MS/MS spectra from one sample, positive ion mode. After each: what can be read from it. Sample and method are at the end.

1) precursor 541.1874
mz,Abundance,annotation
85.0286,965,C4H5O2+
137.0598,1725,C8H9O2+
140.0684,714,
151.0396,1234,C8H7O3+
161.0599,732,C10H9O2+
163.0753,845,C10H11O2+
181.0497,3964,C9H9O4+
189.0909,807,C12H13O2+
205.0471,648,C9H10NaO4+
207.1012,1077,C12H15O3+
219.1017,961,C13H15O3+
234.0866,1102,C11H15NaO4+•
235.0946,873,C11H16NaO4+
267.1568,1666,C13H24NaO4+
329.0836,1938,C12H18NaO9+
331.1538,633,
479.1886,918,C22H32NaO10+ (loss of CH2O3)
541.1890,9999,C23H34NaO13+ precursor
Annotation: Likely formula C23H34O13 ([M+Na]+, ion C23H34NaO13+). (p = 0.97). RT 120 s.

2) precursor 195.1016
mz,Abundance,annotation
55.0548,1966,C4H7+
83.0857,5766,C6H11+
89.0598,2553,
93.0699,1825,C7H9+
107.0492,5561,C7H7O+ (loss of C4H8O2)
107.0856,3069,C8H11+ (loss of C3H4O3)
109.0649,2035,C7H9O+ (loss of C4H6O2)
111.0805,2510,C7H11O+ (loss of C4H4O2)
121.1012,1600,C9H13+ (loss of C2H2O3)
131.0856,2276,C10H11+ (loss of CH2O2 + H2O)
135.0804,4145,C9H11O+ (loss of C2H4O2)
137.0961,1975,C9H13O+ (loss of C2H2O2)
149.0963,4035,C10H13O+ (loss of CH2O2)
163.0755,3725,C10H11O2+ (loss of CH4O)
167.0704,2929,C9H11O3+ (loss of C2H4)
175.0963,1333,
177.0911,4489,C11H13O2+ (loss of H2O)
195.1017,9999,C11H15O3+ precursor
Annotation: The ion is C11H15O3+. (p = 1.00). RT 121 s.

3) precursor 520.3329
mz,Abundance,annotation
73.0651,165,C4H9O+
87.0442,862,C4H7O2+
89.0598,9999,C4H9O2+
90.0631,359,
131.0704,286,C6H11O3+
133.0860,6078,C6H13O3+
134.0893,360,
175.0966,173,C8H15O4+
177.1122,1637,C8H17O4+
178.1154,131,
221.1388,248,C10H21O5+
283.1749,126,
503.3062,463,C22H47O12+ (loss of NH3)
504.3084,157,
Annotation: [M+NH4]+, C22H46O12, OCCOCCOCCOCCOCCOCCOCCOCCOCCOCCOCCO, undecaethylene glycol [level 2]. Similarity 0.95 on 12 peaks. RT 121 s.

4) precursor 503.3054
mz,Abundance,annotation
73.0287,128,
73.0650,165,
87.0442,1012,C4H7O2+
89.0598,9999,C4H9O2+
90.0631,440,
99.0440,420,
103.0391,277,
107.0705,193,C4H11O3+
131.0703,320,C6H11O3+
133.0860,5502,C6H13O3+
134.0896,269,
167.0700,151,
177.1122,1090,C8H17O4+
249.0738,239,
277.1040,316,
317.1391,136,
447.3477,234,
Annotation: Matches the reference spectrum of undecaethylene glycol. Formula C22H46O12, ion [M+H]+, structure OCCOCCOCCOCCOCCOCCOCCOCCOCCOCCOCCO. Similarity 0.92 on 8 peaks. RT 121 s.

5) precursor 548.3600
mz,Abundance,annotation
87.0442,1155,C4H7O2+
89.0598,9999,C4H9O2+
103.0389,1525,C4H7O3+
133.0860,6484,C6H13O3+
134.0895,496,
177.1121,2049,C8H17O4+
204.0764,577,
213.0437,997,
231.0540,4748,
249.0646,2240,
321.1306,616,
323.1447,810,
373.1529,1277,
387.1321,2370,
388.1348,695,
401.1574,3144,
402.1608,1155,
503.3064,774,C22H47O12+ (loss of C2H7N)
Annotation: Likely formula C24H50O12 ([M+NH4]+, ion C24H54NO12+). (p = 0.92). RT 122 s.

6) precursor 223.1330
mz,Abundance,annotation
71.0495,1705,C4H7O+
95.0492,2873,C6H7O+
95.0856,1305,C7H11+
97.0649,1271,C6H9O+
99.0441,9999,C5H7O2+
109.0648,1889,C7H9O+
123.0441,1874,C7H7O2+
123.0804,4428,C8H11O+
135.0804,3813,C9H11O+ (loss of C4H8O2)
141.0910,1571,C8H13O2+ (loss of C5H6O)
145.1012,1290,C11H13+ (loss of C2H6O3)
147.0804,1723,C10H11O+ (loss of C3H8O2)
155.0704,1484,C8H11O3+ (loss of C5H8)
163.1118,3645,C11H15O+ (loss of C2H4O2)
165.0911,2617,C10H13O2+ (loss of C3H6O)
183.0654,1756,
205.1224,3742,C13H17O2+ (loss of H2O)
223.1327,3547,C13H19O3+ precursor
Annotation: The ion is C13H19O3+. (p = 1.00). RT 122 s.

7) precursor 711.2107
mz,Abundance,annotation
85.0286,488,C4H5O2+
89.0599,720,C4H9O2+
133.0860,727,C6H13O3+
145.0499,660,C6H9O4+
163.0605,709,C6H11O5+
168.0752,522,
181.0487,586,C9H9O4+
200.7803,541,
203.0321,603,C9H8NaO4+
220.0356,696,
367.1728,1122,C17H28NaO7+
368.1747,611,
383.0968,978,
549.1573,9999,C24H30NaO13+
550.1599,2810,
711.2103,6445,C30H40NaO18+ precursor
Annotation: Likely formula C30H40O18 ([M+Na]+, ion C30H40NaO18+). Class: Tannins. (p = 0.95). RT 122 s.
Structure candidates for C30H40O18 [M+Na]+, most likely first: COc1cc(C(=O)OCC2OC(Oc3c(OC)cc(CO)cc3OC)C(O)C(O)C2O)cc(OC)c1OC1OC(CO)C(O)C(O)C1O (in silico): 0.09 | COc1cc(OC2OC(COC(=O)c3cc(OC)c(OC4OC(CO)C(O)C(O)C4O)c(OC)c3)C(O)C(O)C2O)cc(OC)c1OC (in silico): 0.07 | not listed: 0.84

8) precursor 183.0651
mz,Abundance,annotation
67.0546,321,
95.0492,6581,C6H7O+ (loss of C3H4O3)
95.0856,452,C7H11+ (loss of C2O4)
96.0525,454,
113.9638,764,
119.0856,493,
123.0441,9999,C7H7O2+ (loss of C2H4O2)
123.0802,570,
124.0474,856,
125.0597,501,C7H9O2+ (loss of C2H2O2)
125.0961,381,
137.0961,538,
140.0468,2261,C7H8O3+•
151.0697,312,
155.0704,3518,C8H11O3+ (loss of CO)
156.0737,316,
165.0911,583,
183.0654,942,C9H11O4+ precursor
Annotation: The ion is C9H11O4+. (p = 1.00). RT 123 s.

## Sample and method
Organism: Homo sapiens
Instrument: Q Exactive
Method: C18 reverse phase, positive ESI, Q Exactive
Material: arm skin swab
Extract: ethanol-water (9:1)
Time: day 2
